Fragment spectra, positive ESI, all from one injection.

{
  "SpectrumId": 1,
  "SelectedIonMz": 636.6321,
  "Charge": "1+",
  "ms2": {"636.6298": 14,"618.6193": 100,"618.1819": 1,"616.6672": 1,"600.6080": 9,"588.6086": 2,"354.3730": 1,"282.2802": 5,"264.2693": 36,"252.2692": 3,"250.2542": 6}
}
Assigned ions: 618.6193 C41H80NO2+, 600.6080 C41H78NO+, 264.2693 C18H34N+. Cer 18:1;O2/23:0, C41H81NO3, [M+H]+; ceramide by its class-specific fragments. Elutes at 8.7 min.

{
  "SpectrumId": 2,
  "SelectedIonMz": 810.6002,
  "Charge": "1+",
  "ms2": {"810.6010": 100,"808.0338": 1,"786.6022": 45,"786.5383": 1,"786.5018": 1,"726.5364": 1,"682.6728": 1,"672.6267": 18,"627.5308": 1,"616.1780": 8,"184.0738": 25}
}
Level 3: PC 38:4 | C46H84NO8P | [M+H]+. Elutes at 8.9 min.

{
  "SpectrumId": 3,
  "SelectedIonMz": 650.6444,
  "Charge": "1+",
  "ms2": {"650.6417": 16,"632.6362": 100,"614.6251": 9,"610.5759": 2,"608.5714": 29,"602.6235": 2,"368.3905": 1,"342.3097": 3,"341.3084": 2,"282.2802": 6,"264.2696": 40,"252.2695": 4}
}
Fragment formulas: 632.6362 C42H82NO2+, 614.6251 C42H80NO+, 282.2802 C18H36NO+, 264.2696 C18H34N+. [M+H]+ of Cer 18:1;O2/24:0, C42H83NO3 (rule-based lipid annotation). Elutes at 8.9 min.

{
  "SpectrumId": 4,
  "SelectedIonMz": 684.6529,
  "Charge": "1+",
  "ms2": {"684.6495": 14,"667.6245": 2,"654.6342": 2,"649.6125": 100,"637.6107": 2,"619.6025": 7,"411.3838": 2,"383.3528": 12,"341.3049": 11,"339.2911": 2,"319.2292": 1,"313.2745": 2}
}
Peaks explained: 649.6125 C42H81O4+, 383.3528 C24H47O3+. Tentative composition C42H86NO5+. Elutes at 9.4 min.

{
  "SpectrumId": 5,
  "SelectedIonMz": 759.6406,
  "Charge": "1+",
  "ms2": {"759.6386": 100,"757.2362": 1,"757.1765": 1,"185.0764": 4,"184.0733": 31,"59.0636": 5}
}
SM 38:1;O2, C43H87N2O6P, [M+H]+; sphingomyelin by its class-specific fragments. Elutes at 9.5 min.

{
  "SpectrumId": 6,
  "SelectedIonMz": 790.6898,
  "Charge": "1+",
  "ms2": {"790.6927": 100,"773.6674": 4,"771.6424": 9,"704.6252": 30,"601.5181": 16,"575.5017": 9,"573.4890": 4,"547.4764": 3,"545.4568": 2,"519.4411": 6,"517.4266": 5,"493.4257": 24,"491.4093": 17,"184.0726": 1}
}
Main product ions: 493.4257 C31H57O4+, 491.4093 C31H55O4+. [M+NH4]+ of TG 46:3, C49H88O6 (rule-based lipid annotation). Elutes at 9.6 min.

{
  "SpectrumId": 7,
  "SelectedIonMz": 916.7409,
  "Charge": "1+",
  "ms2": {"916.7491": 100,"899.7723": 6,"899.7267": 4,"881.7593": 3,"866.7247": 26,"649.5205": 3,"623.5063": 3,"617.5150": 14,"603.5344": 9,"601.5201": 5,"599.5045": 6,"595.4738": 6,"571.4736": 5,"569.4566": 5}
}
Main product ions: 866.7247 C55H96NO6+, 617.5150 C39H69O5+, 603.5344 C39H71O4+, 599.5045 C39H67O4+, 595.4738 C39H63O4+, 571.4736 C37H63O4+. The ion is best explained as C59H98NO6+. Elutes at 9.7 min.

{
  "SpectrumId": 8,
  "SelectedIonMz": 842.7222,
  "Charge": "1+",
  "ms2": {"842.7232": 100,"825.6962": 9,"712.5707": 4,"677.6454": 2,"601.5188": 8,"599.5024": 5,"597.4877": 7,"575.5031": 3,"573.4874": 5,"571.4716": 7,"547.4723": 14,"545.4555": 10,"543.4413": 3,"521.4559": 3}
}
Peaks explained: 825.6962 C53H93O6+, 601.5188 C39H69O4+, 597.4877 C39H65O4+, 571.4716 C37H63O4+, 547.4723 C35H63O4+, 545.4555 C35H61O4+. Level 3: TG 50:5 | C53H92O6 | [M+NH4]+. Elutes at 9.8 min.

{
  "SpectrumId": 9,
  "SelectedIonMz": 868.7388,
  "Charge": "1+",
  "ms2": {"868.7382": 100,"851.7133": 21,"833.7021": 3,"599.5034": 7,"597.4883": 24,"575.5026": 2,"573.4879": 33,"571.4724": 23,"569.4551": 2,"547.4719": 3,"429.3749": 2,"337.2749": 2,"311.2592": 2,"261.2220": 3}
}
Peaks explained: 597.4883 C39H65O4+, 573.4879 C37H65O4+. triacylglycerol; TG 52:6; C55H94O6; [M+NH4]+. Elutes at 9.8 min.

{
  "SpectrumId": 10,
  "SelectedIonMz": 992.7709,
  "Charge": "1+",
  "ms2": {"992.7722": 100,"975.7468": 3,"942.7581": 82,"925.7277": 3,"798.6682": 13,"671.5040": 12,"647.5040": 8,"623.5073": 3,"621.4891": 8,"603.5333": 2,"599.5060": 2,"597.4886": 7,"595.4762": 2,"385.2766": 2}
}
Main product ions: 942.7581 C61H100NO6+, 671.5040 C45H67O4+. The ion is C65H102NO6+. Elutes at 9.8 min.

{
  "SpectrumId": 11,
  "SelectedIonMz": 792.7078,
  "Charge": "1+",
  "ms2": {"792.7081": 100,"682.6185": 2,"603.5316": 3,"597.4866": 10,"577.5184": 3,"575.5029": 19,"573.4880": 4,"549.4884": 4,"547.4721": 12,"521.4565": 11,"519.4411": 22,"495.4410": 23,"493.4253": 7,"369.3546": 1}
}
triacylglycerol; TG 46:2; C49H90O6; [M+NH4]+. Elutes at 9.8 min.

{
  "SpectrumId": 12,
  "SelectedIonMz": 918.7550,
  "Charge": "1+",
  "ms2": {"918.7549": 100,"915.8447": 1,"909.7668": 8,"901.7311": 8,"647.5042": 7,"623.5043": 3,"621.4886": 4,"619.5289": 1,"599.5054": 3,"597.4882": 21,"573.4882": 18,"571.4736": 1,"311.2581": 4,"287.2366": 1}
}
Peaks explained: 901.7311 C59H97O6+, 647.5042 C43H67O4+, 621.4886 C41H65O4+, 597.4882 C39H65O4+, 573.4882 C37H65O4+, 311.2581 C19H35O3+. Lipid: TG 56:9 (C59H96O6, [M+NH4]+). Elutes at 9.9 min.

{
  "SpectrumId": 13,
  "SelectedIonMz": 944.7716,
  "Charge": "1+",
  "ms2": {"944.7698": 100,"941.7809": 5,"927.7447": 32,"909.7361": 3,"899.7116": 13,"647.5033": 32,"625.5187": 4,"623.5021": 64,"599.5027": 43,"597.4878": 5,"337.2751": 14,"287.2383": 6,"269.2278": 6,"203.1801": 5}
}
Fragment formulas: 623.5021 C41H67O4+, 599.5027 C39H67O4+. [M+NH4]+ of TG 58:10, C61H98O6 (rule-based lipid annotation). Elutes at 9.9 min.

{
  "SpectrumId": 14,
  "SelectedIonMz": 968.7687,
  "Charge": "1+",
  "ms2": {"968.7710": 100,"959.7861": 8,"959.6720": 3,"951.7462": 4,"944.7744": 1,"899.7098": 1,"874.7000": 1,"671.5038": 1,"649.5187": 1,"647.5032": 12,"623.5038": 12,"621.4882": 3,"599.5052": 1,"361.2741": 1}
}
Peaks explained: 951.7462 C63H99O6+, 647.5032 C43H67O4+, 623.5038 C41H67O4+, 621.4882 C41H65O4+. Lipid: TG 60:12 (C63H98O6, [M+NH4]+). Sum composition; the individual chains are not resolved. Elutes at 9.9 min.

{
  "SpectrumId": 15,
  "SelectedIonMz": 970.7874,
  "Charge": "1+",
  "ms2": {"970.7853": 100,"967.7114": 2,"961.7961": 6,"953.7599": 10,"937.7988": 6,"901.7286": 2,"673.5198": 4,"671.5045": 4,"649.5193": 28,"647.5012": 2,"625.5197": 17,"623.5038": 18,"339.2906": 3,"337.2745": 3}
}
Assigned ions: 953.7599 C63H101O6+, 649.5193 C43H69O4+, 625.5197 C41H69O4+, 623.5038 C41H67O4+. [M+NH4]+ of TG 60:11, C63H100O6 (rule-based lipid annotation). Elutes at 10.0 min.

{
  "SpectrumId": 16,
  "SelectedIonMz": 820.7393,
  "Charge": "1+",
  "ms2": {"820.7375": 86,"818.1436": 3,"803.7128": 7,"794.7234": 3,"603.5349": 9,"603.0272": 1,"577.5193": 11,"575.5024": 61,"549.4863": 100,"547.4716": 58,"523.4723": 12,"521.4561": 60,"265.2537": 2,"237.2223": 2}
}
Peaks explained: 603.5349 C39H71O4+, 577.5193 C37H69O4+, 575.5024 C37H67O4+, 547.4716 C35H63O4+, 523.4723 C33H63O4+, 521.4561 C33H61O4+. Lipid: TG 48:2 (C51H94O6, [M+NH4]+). Elutes at 10.1 min.

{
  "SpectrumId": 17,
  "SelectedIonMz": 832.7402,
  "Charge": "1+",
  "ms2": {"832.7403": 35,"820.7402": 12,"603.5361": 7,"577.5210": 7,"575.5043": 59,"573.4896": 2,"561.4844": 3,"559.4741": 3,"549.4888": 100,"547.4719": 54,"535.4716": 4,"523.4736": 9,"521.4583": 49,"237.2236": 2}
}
triacylglycerol; TG 49:3; C52H94O6; [M+NH4]+. Elutes at 10.1 min.

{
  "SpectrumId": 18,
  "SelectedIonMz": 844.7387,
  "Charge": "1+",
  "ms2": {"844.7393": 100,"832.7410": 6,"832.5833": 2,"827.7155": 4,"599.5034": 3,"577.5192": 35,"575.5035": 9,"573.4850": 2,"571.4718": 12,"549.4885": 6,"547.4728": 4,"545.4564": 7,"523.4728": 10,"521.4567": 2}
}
Peaks explained: 577.5192 C37H69O4+, 575.5035 C37H67O4+, 571.4718 C37H63O4+, 549.4885 C35H65O4+, 545.4564 C35H61O4+, 523.4728 C33H63O4+. Level 3: TG 50:4 | C53H94O6 | [M+NH4]+. Elutes at 10.1 min.

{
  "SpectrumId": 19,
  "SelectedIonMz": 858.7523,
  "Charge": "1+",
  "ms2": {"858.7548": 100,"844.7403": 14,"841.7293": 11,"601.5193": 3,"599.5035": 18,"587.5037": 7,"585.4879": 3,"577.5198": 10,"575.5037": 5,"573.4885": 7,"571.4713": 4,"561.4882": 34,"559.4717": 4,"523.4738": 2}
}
Main product ions: 599.5035 C39H67O4+, 561.4882 C36H65O4+. The ion is C54H100NO6+. Elutes at 10.1 min.

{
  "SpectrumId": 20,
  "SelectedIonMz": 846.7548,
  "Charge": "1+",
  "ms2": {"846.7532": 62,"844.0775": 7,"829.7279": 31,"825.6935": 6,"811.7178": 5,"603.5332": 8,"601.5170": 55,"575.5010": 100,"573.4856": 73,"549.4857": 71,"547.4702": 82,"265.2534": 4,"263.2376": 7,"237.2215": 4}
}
Peaks explained: 829.7279 C53H97O6+, 603.5332 C39H71O4+. triacylglycerol; TG 50:3; C53H96O6; [M+NH4]+. Elutes at 10.1 min.

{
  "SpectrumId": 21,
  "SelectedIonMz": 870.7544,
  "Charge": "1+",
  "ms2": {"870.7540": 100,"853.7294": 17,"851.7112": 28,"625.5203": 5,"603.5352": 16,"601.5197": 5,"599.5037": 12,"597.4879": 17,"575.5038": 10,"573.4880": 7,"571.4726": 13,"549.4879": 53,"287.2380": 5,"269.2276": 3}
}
Fragment formulas: 853.7294 C55H97O6+, 603.5352 C39H71O4+, 599.5037 C39H67O4+, 597.4879 C39H65O4+, 571.4726 C37H63O4+, 549.4879 C35H65O4+. triacylglycerol; TG 52:5; C55H96O6; [M+NH4]+. Elutes at 10.1 min.

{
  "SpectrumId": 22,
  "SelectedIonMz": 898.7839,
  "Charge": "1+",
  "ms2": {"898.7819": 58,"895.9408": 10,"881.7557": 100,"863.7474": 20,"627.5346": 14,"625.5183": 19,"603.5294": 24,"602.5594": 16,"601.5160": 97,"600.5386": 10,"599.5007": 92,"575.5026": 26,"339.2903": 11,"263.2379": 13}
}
Fragment formulas: 863.7474 C57H99O5+, 627.5346 C41H71O4+, 625.5183 C41H69O4+, 575.5026 C37H67O4+, 339.2903 C21H39O3+, 263.2379 C18H31O+. triacylglycerol; TG 54:5; C57H100O6; [M+NH4]+. Elutes at 10.2 min.

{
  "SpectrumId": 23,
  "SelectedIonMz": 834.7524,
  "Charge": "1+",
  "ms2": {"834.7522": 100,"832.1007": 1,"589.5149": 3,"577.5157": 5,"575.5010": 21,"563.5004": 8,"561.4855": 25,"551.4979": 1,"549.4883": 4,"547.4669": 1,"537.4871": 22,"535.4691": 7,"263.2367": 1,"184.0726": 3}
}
Main product ions: 549.4883 C35H65O4+, 537.4871 C34H65O4+, 263.2367 C18H31O+. Lipid: TG 49:2 (C52H96O6, [M+NH4]+). Elutes at 10.3 min.

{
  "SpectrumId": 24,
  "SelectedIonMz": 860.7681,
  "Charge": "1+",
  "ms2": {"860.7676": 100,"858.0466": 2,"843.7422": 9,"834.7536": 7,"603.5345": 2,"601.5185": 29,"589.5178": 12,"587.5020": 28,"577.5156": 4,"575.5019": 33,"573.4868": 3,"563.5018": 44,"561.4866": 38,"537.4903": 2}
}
Assigned ions: 601.5185 C39H69O4+, 587.5020 C38H67O4+, 561.4866 C36H65O4+. [M+NH4]+ of TG 51:3, C54H98O6 (rule-based lipid annotation). Elutes at 10.3 min.

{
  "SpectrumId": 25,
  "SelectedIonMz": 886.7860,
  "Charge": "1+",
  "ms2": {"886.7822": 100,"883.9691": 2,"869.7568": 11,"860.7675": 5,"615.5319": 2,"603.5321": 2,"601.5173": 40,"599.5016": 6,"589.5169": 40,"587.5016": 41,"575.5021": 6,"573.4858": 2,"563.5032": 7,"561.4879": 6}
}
Assigned ions: 575.5021 C37H67O4+, 563.5032 C36H67O4+, 561.4879 C36H65O4+. Lipid: TG 53:4 (C56H100O6, [M+NH4]+). Elutes at 10.3 min.

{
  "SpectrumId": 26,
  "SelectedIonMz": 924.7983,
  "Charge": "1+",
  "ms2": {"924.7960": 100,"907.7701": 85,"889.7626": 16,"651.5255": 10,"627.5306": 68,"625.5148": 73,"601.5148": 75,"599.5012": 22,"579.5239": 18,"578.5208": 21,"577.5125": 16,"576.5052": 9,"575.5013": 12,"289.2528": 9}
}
Main product ions: 889.7626 C59H101O5+, 289.2528 C20H33O+. Formula only (level 4): ion C59H106NO6+; adduct uncertain. Elutes at 10.3 min.

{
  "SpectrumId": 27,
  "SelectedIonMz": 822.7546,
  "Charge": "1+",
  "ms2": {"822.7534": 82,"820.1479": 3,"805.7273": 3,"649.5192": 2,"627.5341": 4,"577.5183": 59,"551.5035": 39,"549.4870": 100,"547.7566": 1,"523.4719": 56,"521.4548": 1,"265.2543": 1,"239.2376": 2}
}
[M+NH4]+ of TG 48:1, C51H96O6 (rule-based lipid annotation). Elutes at 10.3 min.

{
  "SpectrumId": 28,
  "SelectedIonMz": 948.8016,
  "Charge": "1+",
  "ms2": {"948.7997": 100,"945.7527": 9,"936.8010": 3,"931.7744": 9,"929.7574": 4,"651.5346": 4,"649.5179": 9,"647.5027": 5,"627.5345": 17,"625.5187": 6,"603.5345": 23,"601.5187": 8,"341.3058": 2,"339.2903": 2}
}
Assigned ions: 627.5345 C41H71O4+, 603.5345 C39H71O4+. triacylglycerol; TG 58:8; C61H102O6; [M+NH4]+. Elutes at 10.3 min.

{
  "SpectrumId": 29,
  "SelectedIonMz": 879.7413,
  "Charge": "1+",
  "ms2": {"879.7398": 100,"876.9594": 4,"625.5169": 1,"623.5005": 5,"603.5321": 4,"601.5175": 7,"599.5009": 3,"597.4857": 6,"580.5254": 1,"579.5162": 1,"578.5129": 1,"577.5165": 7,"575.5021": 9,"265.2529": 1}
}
Peaks explained: 601.5175 C37H70NaO4+, 597.4857 C37H66NaO4+, 577.5165 C35H70NaO4+. Ion C55H100NaO6+, likely [M+Na]+ of C55H100O6; structure open. Elutes at 10.4 min.

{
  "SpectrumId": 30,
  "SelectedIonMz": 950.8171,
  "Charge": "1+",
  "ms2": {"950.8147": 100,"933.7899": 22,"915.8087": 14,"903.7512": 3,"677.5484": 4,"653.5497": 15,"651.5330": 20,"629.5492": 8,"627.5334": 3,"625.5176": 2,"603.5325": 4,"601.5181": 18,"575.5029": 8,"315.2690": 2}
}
Assigned ions: 933.7899 C61H105O6+, 653.5497 C43H73O4+, 601.5181 C39H69O4+, 575.5029 C37H67O4+. The ion is C61H108NO6+. Class: Glycerolipids. Elutes at 10.4 min.

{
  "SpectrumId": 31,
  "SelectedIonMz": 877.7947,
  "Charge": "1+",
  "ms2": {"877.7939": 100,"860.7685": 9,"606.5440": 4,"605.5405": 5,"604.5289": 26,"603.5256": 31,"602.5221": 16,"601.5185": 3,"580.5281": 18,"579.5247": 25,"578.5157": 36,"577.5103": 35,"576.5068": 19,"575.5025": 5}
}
Tentative composition C54H105N2O6+. This ion alone may not settle the call. Elutes at 10.4 min.

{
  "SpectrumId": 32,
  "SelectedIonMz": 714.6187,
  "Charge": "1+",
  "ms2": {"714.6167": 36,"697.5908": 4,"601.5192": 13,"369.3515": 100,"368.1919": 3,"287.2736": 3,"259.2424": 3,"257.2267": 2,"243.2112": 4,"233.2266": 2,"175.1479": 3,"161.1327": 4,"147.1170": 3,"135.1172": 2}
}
Main product ions: 369.3515 C27H45+, 161.1327 C12H17+. CE 22:6, C49H76O2, [M+NH4]+; cholesteryl ester by its class-specific fragments. The chain is known only by its carbons and double bonds. Elutes at 10.4 min.

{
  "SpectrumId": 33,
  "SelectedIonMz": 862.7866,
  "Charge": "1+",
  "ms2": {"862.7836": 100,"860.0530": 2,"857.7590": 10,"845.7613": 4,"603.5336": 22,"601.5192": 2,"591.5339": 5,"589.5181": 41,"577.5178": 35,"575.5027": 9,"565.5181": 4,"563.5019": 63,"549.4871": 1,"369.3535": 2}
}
Lipid: TG 51:2 (C54H100O6, [M+NH4]+). Elutes at 10.4 min.

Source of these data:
Sample origin: Mus musculus
Study design: Agouti mouse dams were fed control, Mediterranean or western diets before and during pregnancy and lactation. Plasma lipidomics of offspring at about 10 months of age tests whether prenatal diet changes lipid composition and metabolic risk.
Time: 10.5 months of age
Treatment: control diet (maternal)
Material: plasma
Method: QTOF positive mode
Study: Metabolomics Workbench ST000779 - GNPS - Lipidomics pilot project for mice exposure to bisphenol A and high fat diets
Tags: Metabolomics Workbench, ST000779, MS analysis
